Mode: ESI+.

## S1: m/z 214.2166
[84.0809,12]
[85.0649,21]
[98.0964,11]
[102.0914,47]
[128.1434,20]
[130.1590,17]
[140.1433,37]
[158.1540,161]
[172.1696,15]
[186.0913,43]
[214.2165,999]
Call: C13H28NO+; most likely C13H27NO as [M+H]+. No structure assigned. RT = 5.3 min.
Possible structures for C13H27NO [M+H]+ (probability): N,N-dibutyl-2,2-dimethylpropanamide, CCCCN(CCCC)C(=O)C(C)(C)C, p=0.29; N,N-dibutylpentanamide, CCCCC(=O)N(CCCC)CCCC, p=0.10; N,N-dibutyl-2-methylbutanamide, CCCCN(CCCC)C(=O)C(C)CC, p=0.05; N,N-dibutyl-3-methylbutanamide, CCCCN(CCCC)C(=O)CC(C)C, p=0.04; other, p=0.52
Annotated peaks: 214.2165 = precursor; 172.1696 = C10H22NO+ loss of C3H6; 158.1540 = C9H20NO+ loss of C4H8; 140.1433 = C9H18N+ loss of C4H10O; 130.1590 = C8H20N+ loss of C5H8O; 128.1434 = C8H18N+ loss of C5H10O; 102.0914 = C5H12NO+; 98.0964 = C6H12N+; 85.0649 = C5H9O+; 84.0809 = C5H10N+

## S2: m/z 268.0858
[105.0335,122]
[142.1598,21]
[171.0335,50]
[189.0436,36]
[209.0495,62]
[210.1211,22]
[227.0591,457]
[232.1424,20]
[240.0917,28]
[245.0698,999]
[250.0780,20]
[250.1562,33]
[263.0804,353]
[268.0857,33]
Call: No confident match or formula. RT = 5.4 min

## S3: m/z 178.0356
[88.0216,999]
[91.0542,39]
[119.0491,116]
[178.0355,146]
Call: Composition C6H12NOS2+; not identified further. RT = 5.4 min.
Annotated peaks: 178.0355 = precursor; 88.0216 = C3H6NS+ loss of C3H6OS

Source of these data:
Source given for the study: environmental samples
Instrument: Q Exactive
Preparation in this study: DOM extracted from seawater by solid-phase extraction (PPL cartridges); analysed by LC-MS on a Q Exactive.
Sample metadata: setting: coral reef; extract: solid-phase extraction (PPL); method: Q Exactive LC-MS; material: coral reef seawater dissolved organic matter
Data set: DOM - Curacao Coral Reef
MassIVE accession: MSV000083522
